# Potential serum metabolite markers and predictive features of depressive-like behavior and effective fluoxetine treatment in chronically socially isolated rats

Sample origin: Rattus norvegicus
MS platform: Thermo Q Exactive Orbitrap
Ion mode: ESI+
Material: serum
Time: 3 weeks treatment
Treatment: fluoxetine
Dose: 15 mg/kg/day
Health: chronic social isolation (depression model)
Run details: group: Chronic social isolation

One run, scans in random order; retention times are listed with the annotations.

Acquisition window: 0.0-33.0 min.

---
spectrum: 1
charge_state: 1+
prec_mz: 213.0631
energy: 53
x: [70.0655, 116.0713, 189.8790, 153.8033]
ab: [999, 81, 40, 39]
C7H14KN2O3+; most likely C7H14N2O3 as [M+K]+. No structure assigned. Class: Carboxylic acids and derivatives. Another ion of the same compound would help confirm this. (p = 0.90). Observed at 678 s.
Assigned peaks: 70.0655 C4H8N+; 116.0713 C5H10NO2+ (C2H4KNO lost)

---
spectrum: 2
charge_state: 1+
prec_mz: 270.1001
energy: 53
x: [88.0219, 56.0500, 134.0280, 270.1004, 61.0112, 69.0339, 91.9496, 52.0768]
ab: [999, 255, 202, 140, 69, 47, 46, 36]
C9H20NO6S+; most likely C9H19NO6S as [M+H]+. No structure assigned. (p = 0.84). Observed at 779 s.
Structure candidates for C9H19NO6S [M+H]+, most likely first: 18% NC(CCSCC(O)C(O)C(O)CO)C(=O)O (in silico); 82% other
Assigned peaks: 56.0500 C3H6N+; 61.0112 C2H5S+; 69.0339 C4H5O+; 88.0219 C3H6NS+; 134.0280 C4H8NO2S+; 270.1004 precursor

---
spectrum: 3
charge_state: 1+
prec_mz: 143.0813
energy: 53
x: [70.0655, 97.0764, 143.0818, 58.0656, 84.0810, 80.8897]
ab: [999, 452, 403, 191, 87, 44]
C6H11N2O2+; most likely C6H10N2O2 as [M+H]+. No structure assigned. Class: Carboxylic acids and derivatives. (p = 0.84). Observed at 638 s.
Structure candidates for C6H10N2O2 [M+H]+, most likely first: 14% N=CN1CCCC1C(=O)O (in silico); 4% 4,5,6,7-tetrahydro-1H-1,3-diazepine-7-carboxylic acid, O=C(O)C1CCCN=CN1; 3% 1-methyl-5,6-dihydro-4H-pyrimidine-4-carboxylic acid, CN1C=NC(C(=O)O)CC1; 79% other
Assigned peaks: 58.0656 C3H8N+ (C3H3NO2 lost); 70.0655 C4H8N+ (C2H3NO2 lost); 84.0810 C5H10N+ (CHNO2 lost); 97.0764 C5H9N2+ (CH2O2 lost); 143.0818 precursor

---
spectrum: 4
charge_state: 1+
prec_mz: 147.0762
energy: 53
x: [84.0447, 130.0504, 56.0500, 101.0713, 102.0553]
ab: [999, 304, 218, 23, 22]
Level 2: Glutamine | C5H10N2O3 | [M+H]+ | N=C(O)CCC(N)C(=O)O Stereochemistry is not determined. Observed at 716 s.
Assigned peaks: 56.0500 C3H6N+ (C2H5NO3 lost); 84.0447 C4H6NO+ (CH5NO2 lost); 101.0713 C4H9N2O+ (CH2O2 lost); 102.0553 C4H8NO2+ (CH3NO lost); 130.0504 C5H8NO3+ (NH3 lost)

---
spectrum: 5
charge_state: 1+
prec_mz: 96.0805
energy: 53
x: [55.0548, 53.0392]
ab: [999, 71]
Ion formula C6H10N+; adduct and structure open. (p = 0.99). Observed at 580 s.
Assigned peaks: 53.0392 C4H5+ (C2H5N lost); 55.0548 C4H7+ (C2H3N lost)

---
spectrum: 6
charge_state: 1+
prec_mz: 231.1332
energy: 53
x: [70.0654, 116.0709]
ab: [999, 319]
Ion formula C10H19N2O4+; adduct and structure open. Class: Carboxylic acids and derivatives. (p = 0.98). Observed at 615 s.
Structure candidates for C5H9NO2 [2M+H]+, most likely first: 30% Proline, O=C(O)C1CCCN1; 70% other
Assigned peaks: 70.0654 C4H8N+; 116.0709 C5H10NO2+

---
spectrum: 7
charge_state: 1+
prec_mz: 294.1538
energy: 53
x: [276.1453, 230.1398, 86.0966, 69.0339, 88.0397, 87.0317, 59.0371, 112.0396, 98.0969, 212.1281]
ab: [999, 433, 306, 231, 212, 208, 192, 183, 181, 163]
C12H24NO7+; most likely C12H23NO7 as [M+H]+. No structure assigned. (p = 0.96). Observed at 570 s.
Structure candidates for C12H23NO7 [M+H]+, most likely first: 15% CC(C)CC(NC(C=O)C(O)C(O)C(O)CO)C(=O)O; 5% CCC(C)C(NC(C=O)C(O)C(O)C(O)CO)C(=O)O (in silico); 80% other
Assigned peaks: 69.0339 C4H5O+; 86.0966 C5H12N+; 88.0397 C3H6NO2+; 98.0969 C6H12N+; 112.0396 C5H6NO2+; 212.1281 C11H18NO3+ (CH6O4 lost); 230.1398 C11H20NO4+ (CH2O2 + H2O lost); 276.1453 C12H22NO6+ (H2O lost)

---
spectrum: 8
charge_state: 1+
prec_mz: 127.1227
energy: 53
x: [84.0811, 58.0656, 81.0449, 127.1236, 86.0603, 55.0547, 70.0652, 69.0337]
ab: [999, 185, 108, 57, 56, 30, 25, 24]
C7H15N2+; most likely C7H14N2 as [M+H]+. No structure assigned. (p = 0.72). Observed at 631 s.
Assigned peaks: 58.0656 C3H8N+ (C4H7N lost); 84.0811 C5H10N+ (C2H5N lost); 127.1236 precursor

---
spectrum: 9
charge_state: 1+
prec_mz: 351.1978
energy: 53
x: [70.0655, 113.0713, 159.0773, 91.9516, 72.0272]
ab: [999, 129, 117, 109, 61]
Ion formula C12H27N6O6+; adduct and structure open. (p = 0.97). Observed at 765 s.
Structure candidates for C6H13N3O3 [2M+H]+, most likely first: 30% Citrulline, NC(=O)NCCCC(N)C(=O)O; 70% other
Assigned peaks: 70.0655 C4H8N+; 113.0713 C5H9N2O+; 159.0773 C6H11N2O3+

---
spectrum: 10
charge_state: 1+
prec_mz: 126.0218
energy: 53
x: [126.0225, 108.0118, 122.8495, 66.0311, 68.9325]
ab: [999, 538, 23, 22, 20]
Ion formula C2H8NO3S+; adduct and structure open. Possibly formed in the source. (p = 1.00). Observed at 664 s.
Assigned peaks: 108.0118 C2H6NO2S+ (H2O lost); 126.0225 precursor

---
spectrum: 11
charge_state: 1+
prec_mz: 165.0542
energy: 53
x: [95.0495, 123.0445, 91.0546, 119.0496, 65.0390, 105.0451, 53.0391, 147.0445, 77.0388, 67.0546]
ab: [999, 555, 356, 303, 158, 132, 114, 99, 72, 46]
Ion formula C9H9O3+; adduct and structure open. (p = 1.00). Observed at 599 s.
Assigned peaks: 53.0391 C4H5+; 65.0390 C5H5+; 67.0546 C5H7+ (C4H2O3 lost); 77.0388 C6H5+ (C3H4O3 lost); 91.0546 C7H7+ (C2H2O3 lost); 95.0495 C6H7O+ (C3H2O2 lost); 119.0496 C8H7O+ (CH2O2 lost); 123.0445 C7H7O2+ (C2H2O lost); 147.0445 C9H7O2+ (H2O lost)

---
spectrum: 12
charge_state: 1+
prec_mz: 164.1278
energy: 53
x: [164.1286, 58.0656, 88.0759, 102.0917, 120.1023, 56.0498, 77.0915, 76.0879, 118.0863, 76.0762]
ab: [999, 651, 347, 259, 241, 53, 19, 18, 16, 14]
Ion formula C7H18NO3+; adduct and structure open. (p = 0.96). Observed at 576 s.
Assigned peaks: 56.0498 C3H6N+; 58.0656 C3H8N+; 88.0759 C4H10NO+ (C3H8O2 lost); 102.0917 C5H12NO+ (C2H6O2 lost); 120.1023 C5H14NO2+ (C2H4O lost); 164.1286 precursor

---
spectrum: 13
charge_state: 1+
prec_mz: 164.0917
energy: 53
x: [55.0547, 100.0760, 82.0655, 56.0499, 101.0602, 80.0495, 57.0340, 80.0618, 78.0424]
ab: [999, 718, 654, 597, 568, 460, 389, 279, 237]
C6H14NO4+; most likely C6H13NO4 as [M+H]+. No structure assigned. Class: Carboxylic acids and derivatives. (p = 0.95). Observed at 749 s.
Structure candidates for C6H13NO4 [M+H]+, most likely first: 14% 2-amino-5,6-dihydroxyhexanoic acid, NC(CCC(O)CO)C(=O)O; 13% 2-amino-6,6-dihydroxyhexanoic acid, NC(CCCC(O)O)C(=O)O; 73% other
Assigned peaks: 55.0547 C4H7+; 56.0499 C3H6N+; 57.0340 C3H5O+; 80.0495 C5H6N+ (CH8O4 lost); 82.0655 C5H8N+ (CH6O4 lost); 100.0760 C5H10NO+ (CH2O2 + H2O lost); 101.0602 C5H9O2+ (CH5NO2 lost)

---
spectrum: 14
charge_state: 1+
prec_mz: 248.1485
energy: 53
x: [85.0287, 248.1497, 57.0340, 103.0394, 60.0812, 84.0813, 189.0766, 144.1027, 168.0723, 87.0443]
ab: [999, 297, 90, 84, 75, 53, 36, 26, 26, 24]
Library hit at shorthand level: CAR 4:0;O | C11H21NO5 | [M+H]+. The places of the oxygens and of any double bond are not determined. Observed at 596 s.
Assigned peaks: 60.0812 C3H10N+; 85.0287 C4H5O2+; 103.0394 C4H7O3+; 144.1027 C7H14NO2+; 189.0766 C8H13O5+ (C3H9N lost); 248.1497 precursor

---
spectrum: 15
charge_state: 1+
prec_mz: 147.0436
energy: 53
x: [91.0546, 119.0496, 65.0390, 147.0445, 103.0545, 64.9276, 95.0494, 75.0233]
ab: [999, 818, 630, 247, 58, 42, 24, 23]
Ion formula C9H7O2+; adduct and structure open. (p = 1.00). Observed at 602 s.
Assigned peaks: 65.0390 C5H5+ (C4H2O2 lost); 91.0546 C7H7+ (C2O2 lost); 103.0545 C8H7+ (CO2 lost); 119.0496 C8H7O+ (CO lost); 147.0445 precursor

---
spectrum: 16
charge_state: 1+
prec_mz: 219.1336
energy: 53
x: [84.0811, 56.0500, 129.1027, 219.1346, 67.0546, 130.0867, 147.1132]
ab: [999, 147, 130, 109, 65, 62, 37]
Ion formula C9H19N2O4+; adduct and structure open. Class: Carboxylic acids and derivatives. (p = 1.00). Observed at 671 s.
Assigned peaks: 56.0500 C3H6N+; 67.0546 C5H7+; 84.0811 C5H10N+; 129.1027 C6H13N2O+ (C3H6O3 lost); 130.0867 C6H12NO2+ (C3H7NO2 lost); 219.1346 precursor

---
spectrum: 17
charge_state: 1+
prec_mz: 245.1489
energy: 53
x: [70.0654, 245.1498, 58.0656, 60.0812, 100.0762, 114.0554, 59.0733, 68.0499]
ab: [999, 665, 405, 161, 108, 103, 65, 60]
Ion formula C11H21N2O4+; adduct and structure open. Class: Carboxylic acids and derivatives. (p = 0.98). Observed at 625 s.
Assigned peaks: 58.0656 C3H8N+; 60.0812 C3H10N+; 68.0499 C4H6N+; 70.0654 C4H8N+; 100.0762 C5H10NO+; 114.0554 C5H8NO2+; 245.1498 precursor

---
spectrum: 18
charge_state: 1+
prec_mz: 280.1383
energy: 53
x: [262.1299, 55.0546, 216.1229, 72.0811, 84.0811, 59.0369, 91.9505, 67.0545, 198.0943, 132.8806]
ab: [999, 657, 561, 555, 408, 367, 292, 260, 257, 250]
C11H22NO7+; most likely C11H21NO7 as [M+H]+. No structure assigned. (p = 0.92). Observed at 628 s.
Structure candidates for C11H21NO7 [M+H]+, most likely first: 7% N-(1-deoxy-fructopyranos-1-yl)-valine betaine, CC(C)C(NCC1(O)OCC(O)C(O)C1O)C(=O)O; 5% CC(C)C(NCC(=O)C(O)C(O)C(O)CO)C(=O)O; 5% CC(C)C(N)C(=O)C(=O)C(O)C(O)C(O)C(O)CO; 5% CC(C)C(N)C(=O)OCC1(O)OC(CO)C(O)C1O; 4% CC(C)C(N)C(=O)OCC(O)C(O)C(O)C(O)C=O; 74% other
Assigned peaks: 55.0546 C4H7+; 67.0545 C5H7+; 72.0811 C4H10N+; 84.0811 C5H10N+; 216.1229 C10H18NO4+ (CH2O2 + H2O lost); 262.1299 C11H20NO6+ (H2O lost)

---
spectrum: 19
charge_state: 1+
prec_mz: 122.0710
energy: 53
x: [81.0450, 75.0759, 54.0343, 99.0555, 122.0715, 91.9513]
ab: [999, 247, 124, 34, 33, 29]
Ion formula C6H8N3+; adduct and structure open. (p = 1.00). Observed at 638 s.
Assigned peaks: 54.0343 C3H4N+ (C3H4N2 lost); 81.0450 C4H5N2+ (C2H3N lost); 122.0715 precursor

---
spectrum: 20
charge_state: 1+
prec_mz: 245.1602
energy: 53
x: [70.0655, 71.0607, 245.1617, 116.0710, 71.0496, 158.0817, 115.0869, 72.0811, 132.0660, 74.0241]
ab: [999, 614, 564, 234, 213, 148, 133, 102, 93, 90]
C10H21N4O3+; most likely C10H20N4O3 as [M+H]+. No structure assigned. Class: Carboxylic acids and derivatives. (p = 0.97). Observed at 596 s.
Structure candidates for C10H20N4O3 [M+H]+, most likely first: 22% CN=C(NC)NCCCC(NC(C)=O)C(=O)O (in silico); 78% other
Assigned peaks: 70.0655 C4H8N+; 71.0496 C4H7O+; 71.0607 C3H7N2+; 72.0811 C4H10N+; 74.0241 C2H4NO2+; 115.0869 C5H11N2O+; 116.0710 C5H10NO2+; 132.0660 C5H10NO3+; 158.0817 C7H12NO3+ (C3H9N3 lost); 245.1617 precursor

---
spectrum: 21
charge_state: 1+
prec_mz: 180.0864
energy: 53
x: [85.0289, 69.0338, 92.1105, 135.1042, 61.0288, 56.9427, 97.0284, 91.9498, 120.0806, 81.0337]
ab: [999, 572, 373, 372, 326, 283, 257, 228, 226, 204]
Ion formula C6H14NO5+; adduct and structure open. Class: Organooxygen compounds. (p = 0.98). Observed at 573 s.
Assigned peaks: 61.0288 C2H5O2+; 69.0338 C4H5O+; 81.0337 C5H5O+ (CH9NO4 lost); 85.0289 C4H5O2+ (C2H9NO3 lost); 97.0284 C5H5O2+ (CH9NO3 lost)

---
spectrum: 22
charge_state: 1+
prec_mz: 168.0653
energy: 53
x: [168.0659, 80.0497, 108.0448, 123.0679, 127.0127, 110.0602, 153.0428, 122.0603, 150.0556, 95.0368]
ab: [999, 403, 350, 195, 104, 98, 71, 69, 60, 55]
Ion formula C8H10NO3+; adduct and structure open. (p = 1.00). Observed at 574 s.
Assigned peaks: 80.0497 C5H6N+ (C3H4O3 lost); 95.0368 C5H5NO+•; 108.0448 C6H6NO+ (C2H4O2 lost); 110.0602 C6H8NO+ (C2H2O2 lost); 122.0603 C7H8NO+ (CH2O2 lost); 123.0679 C7H9NO+•; 150.0556 C8H8NO2+ (H2O lost); 153.0428 C7H7NO3+•; 168.0659 precursor

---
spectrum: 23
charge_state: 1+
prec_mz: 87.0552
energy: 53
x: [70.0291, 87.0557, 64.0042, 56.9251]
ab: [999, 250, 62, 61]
C3H7N2O+; most likely C3H6N2O as [M+H]+. No structure assigned. (p = 0.91). Observed at 733 s.
Structure candidates for C3H6N2O [M+H]+, most likely first: 33% 2-Imidazolidinone, O=C1NCCN1; 4% 2-aminoprop-2-enamide, C=C(N)C(N)=O; 63% other
Assigned peaks: 70.0291 C3H4NO+ (NH3 lost); 87.0557 precursor

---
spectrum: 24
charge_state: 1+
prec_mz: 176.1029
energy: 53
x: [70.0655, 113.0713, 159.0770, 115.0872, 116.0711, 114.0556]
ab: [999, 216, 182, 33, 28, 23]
[M+H]+ of Citrulline (C6H13N3O3); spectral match. C(CCNC(=N)O)C(N)C(=O)O A positional isomer or stereoisomer could give the same spectrum. Observed at 759 s.
Assigned peaks: 70.0655 C4H8N+; 113.0713 C5H9N2O+ (CH5NO2 lost); 114.0556 C5H8NO2+ (CH6N2O lost); 115.0872 C5H11N2O+ (CH3NO2 lost); 116.0711 C5H10NO2+ (*CCCC(N)C(=O)O); 159.0770 C6H11N2O3+ (NH3 lost)

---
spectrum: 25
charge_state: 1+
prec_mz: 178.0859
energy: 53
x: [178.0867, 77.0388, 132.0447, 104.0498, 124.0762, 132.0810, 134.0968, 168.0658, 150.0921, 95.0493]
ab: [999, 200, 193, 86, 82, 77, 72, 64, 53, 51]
Ion formula C10H12NO2+; adduct and structure open. (p = 0.95). Observed at 622 s.
Assigned peaks: 77.0388 C6H5+; 95.0493 C6H7O+ (C4H5NO lost); 104.0498 C7H6N+ (C3H6O2 lost); 124.0762 C7H10NO+ (C3H2O lost); 132.0447 C8H6NO+ (C2H6O lost); 132.0810 C9H10N+ (CH2O2 lost); 134.0968 C9H12N+ (CO2 lost); 150.0921 C9H12NO+ (CO lost); 178.0867 precursor

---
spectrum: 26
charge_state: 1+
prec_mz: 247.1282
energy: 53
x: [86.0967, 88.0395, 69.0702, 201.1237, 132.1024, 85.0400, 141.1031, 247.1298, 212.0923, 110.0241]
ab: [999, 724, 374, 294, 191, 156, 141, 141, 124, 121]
Formula C10H18N2O5, ion [M+H]+. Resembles aspartylleucine (CC(C)CC(NC(=O)C(N)CC(=O)O)C(=O)O) but not peak for peak; possibly an isomer. Compound class: Organic acids and derivatives / Carboxylic acids and derivatives. Observed at 589 s.
Assigned peaks: 69.0702 C5H9+; 85.0400 C3H5N2O+; 86.0967 C5H12N+; 88.0395 C3H6NO2+; 110.0241 C5H4NO2+; 132.1024 C6H14NO2+; 141.1031 C7H13N2O+; 201.1237 C9H17N2O3+ (CH2O2 lost); 212.0923 C10H14NO4+ (H2O + NH3 lost); 247.1298 precursor

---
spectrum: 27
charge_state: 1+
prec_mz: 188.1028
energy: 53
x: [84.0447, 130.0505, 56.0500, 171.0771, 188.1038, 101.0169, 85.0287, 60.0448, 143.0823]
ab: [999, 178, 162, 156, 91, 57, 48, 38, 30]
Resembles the [M+H]+ spectrum of Aceglutamide (CC(O)=NC(CCC(=N)O)C(=O)O, m/z 189.0870); the precursor differs by +HN -O. Ion C7H14N3O3+, neutral C7H13N3O3. Suggests O replaced by NH (such as acid to amide). The formula is firmer than the structure. Observed at 665 s.
Assigned peaks: 56.0500 C3H6N+; 60.0448 C2H6NO+; 84.0447 C4H6NO+; 130.0505 C5H8NO3+ (C2H6N2 lost); 143.0823 C6H11N2O2+ (CH3NO lost); 171.0771 C7H11N2O3+ (NH3 lost); 188.1038 precursor

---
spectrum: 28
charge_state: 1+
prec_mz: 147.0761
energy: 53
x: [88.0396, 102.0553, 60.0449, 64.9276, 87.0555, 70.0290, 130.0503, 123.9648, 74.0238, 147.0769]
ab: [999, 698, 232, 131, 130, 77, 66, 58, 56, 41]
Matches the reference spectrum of Asparagine methyl ester. Formula C5H10N2O3, ion [M+H]+, structure COC(=O)C(N)CC(N)=O. (Carboxylic acids and derivatives). Observed at 577 s.
Assigned peaks: 60.0449 C2H6NO+ (C3H5NO2 lost); 70.0290 C3H4NO+ (C2H7NO2 lost); 87.0555 C3H7N2O+ (C2H4O2 lost); 88.0396 C3H6NO2+ (C2H5NO lost); 102.0553 C4H8NO2+ (CH3NO lost); 130.0503 C5H8NO3+ (NH3 lost); 147.0769 precursor

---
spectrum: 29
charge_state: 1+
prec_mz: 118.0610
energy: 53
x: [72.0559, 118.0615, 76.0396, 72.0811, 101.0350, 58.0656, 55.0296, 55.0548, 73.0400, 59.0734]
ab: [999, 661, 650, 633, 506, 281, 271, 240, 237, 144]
C3H8N3O2+; most likely C3H7N3O2 as [M+H]+. No structure assigned. Class: Carboxylic acids and derivatives. (p = 0.99). Observed at 700 s.
Assigned peaks: 55.0296 C2H3N2+ (CH5NO2 lost); 73.0400 C2H5N2O+ (CH3NO lost); 76.0396 C2H6NO2+ (CH2N2 lost); 101.0350 C3H5N2O2+ (NH3 lost); 118.0615 precursor

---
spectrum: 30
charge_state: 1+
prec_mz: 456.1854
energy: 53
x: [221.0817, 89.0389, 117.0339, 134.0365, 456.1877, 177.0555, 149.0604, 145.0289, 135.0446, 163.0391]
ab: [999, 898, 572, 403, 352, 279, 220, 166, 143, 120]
Formula only (level 4): ion C21H30NO10+; adduct uncertain. Observed at 631 s.
Assigned peaks: 89.0389 C7H5+; 117.0339 C8H5O+; 134.0365 C8H6O2+•; 135.0446 C8H7O2+; 145.0289 C9H5O2+; 149.0604 C9H9O2+; 163.0391 C9H7O3+; 177.0555 C10H9O3+; 221.0817 C12H13O4+; 456.1877 precursor

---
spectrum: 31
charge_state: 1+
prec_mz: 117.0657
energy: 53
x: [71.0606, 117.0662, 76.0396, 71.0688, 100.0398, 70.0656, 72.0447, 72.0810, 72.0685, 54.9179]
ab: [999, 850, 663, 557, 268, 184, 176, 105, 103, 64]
Ion formula C4H9N2O2+; adduct and structure open. Class: Carboxylic acids and derivatives. (p = 1.00). Observed at 654 s.
Assigned peaks: 71.0606 C3H7N2+ (CH2O2 lost); 72.0447 C3H6NO+ (CH3NO lost); 76.0396 C2H6NO2+ (C2H3N lost); 100.0398 C4H6NO2+ (NH3 lost); 117.0662 precursor

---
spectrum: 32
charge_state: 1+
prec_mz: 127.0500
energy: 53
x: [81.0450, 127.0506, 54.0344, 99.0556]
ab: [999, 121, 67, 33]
C5H7N2O2+; most likely C5H6N2O2 as [M+H]+. No structure assigned. (p = 1.00). Observed at 638 s.
Structure candidates for C5H6N2O2 [M+H]+, most likely first: 32% 4-imidazoleacetic acid, O=C(O)Cc1cnc[nH]1; 12% 4,5-dihydropyrimidine-4-carboxylic acid, O=C(O)C1CC=NC=N1; 56% other
Assigned peaks: 54.0344 C3H4N+ (C2H3NO2 lost); 81.0450 C4H5N2+ (CH2O2 lost); 127.0506 precursor

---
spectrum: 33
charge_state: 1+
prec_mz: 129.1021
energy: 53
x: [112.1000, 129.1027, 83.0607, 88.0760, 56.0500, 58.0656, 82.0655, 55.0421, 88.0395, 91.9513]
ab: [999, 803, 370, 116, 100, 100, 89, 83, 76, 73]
Ion formula C6H13N2O+; adduct and structure open. (p = 0.97). Observed at 756 s.
Assigned peaks: 56.0500 C3H6N+ (C3H7NO lost); 58.0656 C3H8N+ (C3H5NO lost); 82.0655 C5H8N+ (CH5NO lost); 83.0607 C4H7N2+ (C2H6O lost); 88.0760 C4H10NO+ (C2H3N lost); 129.1027 precursor
